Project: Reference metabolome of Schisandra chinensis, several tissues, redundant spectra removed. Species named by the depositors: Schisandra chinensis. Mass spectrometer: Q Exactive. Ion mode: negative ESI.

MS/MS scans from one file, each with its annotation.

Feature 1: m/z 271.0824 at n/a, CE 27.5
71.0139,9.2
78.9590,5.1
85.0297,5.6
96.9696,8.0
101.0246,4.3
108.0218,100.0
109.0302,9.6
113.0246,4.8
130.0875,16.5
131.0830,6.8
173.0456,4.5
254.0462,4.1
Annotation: [M-H]- of C12H16O7. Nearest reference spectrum Arbutin, OC1C(O)C(CO)OC(Oc2ccc(O)cc2)C1O; the fit is partial, so an isomer is as likely. Class: Organic oxygen compounds / Organooxygen compounds.

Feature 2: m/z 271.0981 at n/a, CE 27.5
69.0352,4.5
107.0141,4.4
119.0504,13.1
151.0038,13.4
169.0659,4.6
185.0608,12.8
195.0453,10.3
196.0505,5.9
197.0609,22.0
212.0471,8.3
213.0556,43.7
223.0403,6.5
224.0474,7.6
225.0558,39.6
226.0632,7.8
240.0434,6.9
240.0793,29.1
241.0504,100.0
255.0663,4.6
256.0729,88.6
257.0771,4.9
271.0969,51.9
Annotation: Fragment formulas: 241.0504 C14H9O4-, 213.0556 C13H9O3-. Ion formula C16H15O4-; adduct and structure open. Estimated probability 1.00.

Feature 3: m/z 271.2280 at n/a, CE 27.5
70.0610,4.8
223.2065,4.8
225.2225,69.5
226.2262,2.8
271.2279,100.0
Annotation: Fragment formulas: 225.2225 C15H29O-, 223.2065 C15H27O-. Ion formula C16H31O3-; adduct and structure open. Class: Fatty Acyls. Estimated probability 1.00.

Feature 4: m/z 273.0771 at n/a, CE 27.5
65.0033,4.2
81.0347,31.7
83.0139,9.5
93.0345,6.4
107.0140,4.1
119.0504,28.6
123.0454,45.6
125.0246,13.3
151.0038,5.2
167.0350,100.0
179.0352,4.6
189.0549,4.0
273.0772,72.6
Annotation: Fragments: 167.0350 C8H7O4-, 123.0454 C7H7O2-. Neutral formula C15H14O5 ([M-H]-); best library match phloretin, SMILES O=C(CCc1ccc(O)cc1)c1c(O)cc(O)cc1O. (Phenylpropanoids and polyketides > Linear 1,3-diarylpropanoids)

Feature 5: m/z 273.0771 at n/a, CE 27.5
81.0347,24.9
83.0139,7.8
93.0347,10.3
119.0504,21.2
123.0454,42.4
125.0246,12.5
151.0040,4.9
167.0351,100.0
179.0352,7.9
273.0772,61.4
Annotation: Assigned ions: 167.0351 C8H7O4-, 125.0246 C6H5O3-, 123.0454 C7H7O2-, 119.0504 C8H7O-, 93.0347 C6H5O-, 81.0347 C5H5O-. C15H14O5, seen as [M-H]-. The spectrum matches phloretin, O=C(CCc1ccc(O)cc1)c1c(O)cc(O)cc1O (MSI level 2). (Phenylpropanoids and polyketides > Linear 1,3-diarylpropanoids)

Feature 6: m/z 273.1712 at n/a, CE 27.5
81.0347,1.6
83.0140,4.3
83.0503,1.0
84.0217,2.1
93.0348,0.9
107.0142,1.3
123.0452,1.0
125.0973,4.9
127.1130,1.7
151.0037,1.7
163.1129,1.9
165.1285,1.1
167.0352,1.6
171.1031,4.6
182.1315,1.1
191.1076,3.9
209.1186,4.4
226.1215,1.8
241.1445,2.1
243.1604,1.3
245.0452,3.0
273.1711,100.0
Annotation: Peaks explained: 209.1186 C12H17O3-, 171.1031 C9H15O3-, 125.0973 C8H13O-. Likely formula C14H26O5 ([M-H]-, ion C14H25O5-). Estimated probability 0.97.
Possible structures for C14H26O5 [M-H]- (probability): COC(C=CC(O)CCCCCCCC(=O)O)OC (in silico) (18%); not listed (82%)

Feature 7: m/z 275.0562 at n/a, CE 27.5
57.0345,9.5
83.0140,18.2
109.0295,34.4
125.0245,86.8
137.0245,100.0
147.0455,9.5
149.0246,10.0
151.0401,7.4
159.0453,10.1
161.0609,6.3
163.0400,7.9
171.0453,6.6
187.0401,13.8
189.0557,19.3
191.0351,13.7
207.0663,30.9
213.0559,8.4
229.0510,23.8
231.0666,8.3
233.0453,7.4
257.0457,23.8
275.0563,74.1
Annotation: Fragments: 229.0510 C13H9O4-, 137.0245 C7H5O3-, 125.0245 C6H5O3-, 109.0295 C6H5O2-. Ion formula C14H11O6-; adduct and structure open. Estimated probability 1.00.

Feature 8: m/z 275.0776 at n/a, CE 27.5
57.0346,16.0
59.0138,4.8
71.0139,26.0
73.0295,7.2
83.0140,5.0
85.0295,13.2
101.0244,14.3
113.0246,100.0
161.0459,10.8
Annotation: Fragment formulas: 113.0246 C5H5O3-, 71.0139 C3H3O2-. Likely formula C11H16O8 ([M-H]-, ion C11H15O8-). Estimated probability 0.99.

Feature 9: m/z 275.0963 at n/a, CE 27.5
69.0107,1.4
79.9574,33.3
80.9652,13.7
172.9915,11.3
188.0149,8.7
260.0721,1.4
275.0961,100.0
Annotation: Assigned ions: 172.9915 C6H5O4S-, 80.9652 HO3S-. Likely formula C12H20O5S ([M-H]-, ion C12H19O5S-). Estimated probability 0.99.

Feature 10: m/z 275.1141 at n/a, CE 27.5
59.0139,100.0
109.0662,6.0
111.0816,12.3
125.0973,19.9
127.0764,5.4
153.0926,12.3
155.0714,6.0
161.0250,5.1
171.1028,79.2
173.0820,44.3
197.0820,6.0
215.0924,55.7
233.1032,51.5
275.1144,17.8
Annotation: Fragment formulas: 215.0924 C10H15O5-, 171.1028 C9H15O3-, 59.0139 C2H3O2-. Ion formula C12H19O7-; adduct and structure open. Estimated probability 1.00.

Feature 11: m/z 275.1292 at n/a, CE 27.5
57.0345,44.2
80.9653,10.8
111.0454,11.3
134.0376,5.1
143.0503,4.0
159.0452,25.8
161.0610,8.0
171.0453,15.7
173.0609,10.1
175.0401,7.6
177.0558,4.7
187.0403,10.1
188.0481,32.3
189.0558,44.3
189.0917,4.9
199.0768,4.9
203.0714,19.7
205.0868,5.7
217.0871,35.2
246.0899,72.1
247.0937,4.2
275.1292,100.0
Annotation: Peaks explained: 217.0871 C13H13O3-, 189.0558 C11H9O3-, 159.0452 C10H7O2-, 57.0345 C3H5O-. Likely formula C16H20O4 ([M-H]-, ion C16H19O4-). Estimated probability 0.99.

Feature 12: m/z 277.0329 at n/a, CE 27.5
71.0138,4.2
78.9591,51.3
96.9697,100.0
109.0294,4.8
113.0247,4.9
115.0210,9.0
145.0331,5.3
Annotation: Assigned ions: 96.9697 H2O4P-, 78.9591 O3P-. Ion formula C6H14O10P-; adduct and structure open. Estimated probability 0.99.
Possible structures (probability): Xylitol 5-phosphate, O=P(O)(O)OCC(O)C(O)C(O)CO as [M+HCOO]- (21%); O=P(O)(O)OC(O)C(O)C(O)C(O)C(O)CO as [M-H]- (5%); not listed (74%)

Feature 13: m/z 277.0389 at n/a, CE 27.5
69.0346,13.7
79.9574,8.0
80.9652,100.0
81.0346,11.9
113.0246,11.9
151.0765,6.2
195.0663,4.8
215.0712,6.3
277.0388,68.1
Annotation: Assigned ions: 80.9652 HO3S-, 69.0346 C4H5O-. Likely formula C10H14O7S ([M-H]-, ion C10H13O7S-). Estimated probability 0.83.

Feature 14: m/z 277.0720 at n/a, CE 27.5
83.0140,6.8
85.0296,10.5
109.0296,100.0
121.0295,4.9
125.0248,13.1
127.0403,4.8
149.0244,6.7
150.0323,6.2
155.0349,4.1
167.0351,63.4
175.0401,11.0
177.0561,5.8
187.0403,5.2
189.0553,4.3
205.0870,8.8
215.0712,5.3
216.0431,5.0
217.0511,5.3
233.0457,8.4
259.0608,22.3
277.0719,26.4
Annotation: Main product ions: 259.0608 C14H11O5-, 167.0351 C8H7O4-, 125.0248 C6H5O3-, 109.0296 C6H5O2-. Ion formula C14H13O6-; adduct and structure open. Estimated probability 1.00.

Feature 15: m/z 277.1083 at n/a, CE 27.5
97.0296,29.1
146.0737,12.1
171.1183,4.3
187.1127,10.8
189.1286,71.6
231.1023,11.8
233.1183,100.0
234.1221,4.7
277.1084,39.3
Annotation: Assigned ions: 233.1183 C14H17O3-, 189.1286 C13H17O-. Ion formula C15H17O5-; adduct and structure open. Estimated probability 1.00.

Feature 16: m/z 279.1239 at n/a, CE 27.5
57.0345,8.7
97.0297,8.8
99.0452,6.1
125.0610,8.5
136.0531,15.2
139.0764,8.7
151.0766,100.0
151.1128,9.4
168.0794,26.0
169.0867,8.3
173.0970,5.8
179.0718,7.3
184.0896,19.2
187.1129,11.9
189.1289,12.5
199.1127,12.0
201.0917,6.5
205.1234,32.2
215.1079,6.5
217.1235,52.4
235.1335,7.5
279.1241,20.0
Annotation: Assigned ions: 217.1235 C14H17O2-, 205.1234 C13H17O2-, 189.1289 C13H17O-, 151.0766 C9H11O2-. Likely formula C15H20O5 ([M-H]-, ion C15H19O5-). Class: Prenol lipids. Estimated probability 1.00.
Possible structures for C15H20O5 [M-H]- (probability): Phaseic acid, CC(C=CC1(O)C2(C)COC1(C)CC(=O)C2)=CC(=O)O (22%); CC(C=CC1(O)C(C)(C)CC(=O)CC12CO2)=CC(=O)O (4%); CC(C=CC12OCC1(O)CC(=O)CC2(C)C)=CC(=O)O (4%); not listed (70%)

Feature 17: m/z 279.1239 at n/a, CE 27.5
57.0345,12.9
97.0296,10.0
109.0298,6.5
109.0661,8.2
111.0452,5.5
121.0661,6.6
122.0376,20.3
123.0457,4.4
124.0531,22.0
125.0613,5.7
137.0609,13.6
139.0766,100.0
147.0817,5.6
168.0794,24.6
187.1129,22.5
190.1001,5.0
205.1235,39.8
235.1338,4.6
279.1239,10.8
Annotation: Assigned ions: 205.1235 C13H17O2-, 187.1129 C13H15O-, 139.0766 C8H11O2-, 137.0609 C8H9O2-, 97.0296 C5H5O2-, 57.0345 C3H5O-. Likely formula C15H20O5 ([M-H]-, ion C15H19O5-). Estimated probability 1.00.
Possible structures for C15H20O5 [M-H]- (probability): Phaseic acid, CC(C=CC1(O)C2(C)COC1(C)CC(=O)C2)=CC(=O)O (27%); CC(C=CC12OCC1(O)CC(=O)CC2(C)C)=CC(=O)O (4%); not listed (69%)

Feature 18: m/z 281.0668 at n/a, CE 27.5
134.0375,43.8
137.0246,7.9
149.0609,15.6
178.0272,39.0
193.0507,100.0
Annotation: Assigned ions: 193.0507 C10H9O4-, 149.0609 C9H9O2-. Likely formula C13H14O7 ([M-H]-, ion C13H13O7-). Class: Cinnamic acids and derivatives. Estimated probability 0.99.

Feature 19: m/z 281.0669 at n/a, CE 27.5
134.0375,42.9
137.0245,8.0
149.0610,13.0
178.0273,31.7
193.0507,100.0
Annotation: Assigned ions: 193.0507 C10H9O4-, 149.0610 C9H9O2-. Likely formula C13H14O7 ([M-H]-, ion C13H13O7-). Class: Cinnamic acids and derivatives. Estimated probability 0.99.

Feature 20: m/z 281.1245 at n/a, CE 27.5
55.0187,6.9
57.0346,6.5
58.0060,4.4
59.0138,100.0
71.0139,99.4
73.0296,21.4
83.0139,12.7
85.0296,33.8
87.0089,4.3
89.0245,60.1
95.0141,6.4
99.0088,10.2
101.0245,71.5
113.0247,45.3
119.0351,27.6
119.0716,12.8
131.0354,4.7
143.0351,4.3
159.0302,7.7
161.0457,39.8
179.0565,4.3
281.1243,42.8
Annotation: Peaks explained: 161.0457 C6H9O5-, 113.0247 C5H5O3-, 101.0245 C4H5O3-, 89.0245 C3H5O3-, 71.0139 C3H3O2-, 59.0138 C2H3O2-. Ion formula C11H21O8-; adduct and structure open. Estimated probability 1.00.

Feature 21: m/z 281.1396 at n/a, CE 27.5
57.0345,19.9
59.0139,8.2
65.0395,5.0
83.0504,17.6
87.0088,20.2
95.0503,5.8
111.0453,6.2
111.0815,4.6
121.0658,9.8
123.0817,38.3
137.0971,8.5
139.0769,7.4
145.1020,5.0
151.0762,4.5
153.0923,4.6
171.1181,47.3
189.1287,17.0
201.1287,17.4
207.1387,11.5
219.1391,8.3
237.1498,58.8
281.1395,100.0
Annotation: Main product ions: 237.1498 C14H21O3-, 171.1181 C13H15-, 123.0817 C8H11O-, 87.0088 C3H3O3-, 83.0504 C5H7O-, 57.0345 C3H5O-. Ion formula C15H21O5-; adduct and structure open. Class: Prenol lipids. Estimated probability 1.00.

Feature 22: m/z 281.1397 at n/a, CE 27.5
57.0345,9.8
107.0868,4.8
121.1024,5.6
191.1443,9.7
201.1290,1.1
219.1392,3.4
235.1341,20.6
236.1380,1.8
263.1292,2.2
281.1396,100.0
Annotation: Assigned ions: 235.1341 C14H19O3-, 191.1443 C13H19O-, 57.0345 C3H5O-. Level 3: related to the [M-H]- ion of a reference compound, C=C1C(=O)OC2C1CCC(C)C1(CCC(=O)O1)C2(C)O, with +H2 (+2.0157 Da). Ion C15H21O5-, neutral C15H22O5. The link is tentative.

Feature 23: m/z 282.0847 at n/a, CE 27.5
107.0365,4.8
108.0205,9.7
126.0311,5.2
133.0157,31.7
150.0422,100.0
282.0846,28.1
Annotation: Peaks explained: 150.0422 C5H4N5O-, 126.0311 C4H4N3O2-, 108.0205 C4H2N3O-, 107.0365 C4H3N4-. Putatively Guanosine (C10H13N5O5, [M-H]-): Nc1nc(=O)c2ncn(C3OC(CO)C(O)C3O)c2[nH]1. Compound class: Purine nucleosides.

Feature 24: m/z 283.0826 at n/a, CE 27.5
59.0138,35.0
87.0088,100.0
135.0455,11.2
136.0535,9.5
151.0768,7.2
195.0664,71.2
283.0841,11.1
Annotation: Ion formula C13H15O7-; adduct and structure open. Estimated probability 1.00.

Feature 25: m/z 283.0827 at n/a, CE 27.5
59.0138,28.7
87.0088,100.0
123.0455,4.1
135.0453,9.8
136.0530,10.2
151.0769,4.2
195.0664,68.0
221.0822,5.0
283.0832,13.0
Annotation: Assigned ions: 195.0664 C10H11O4-, 87.0088 C3H3O3-, 59.0138 C2H3O2-. Ion formula C13H15O7-; adduct and structure open. Estimated probability 1.00.
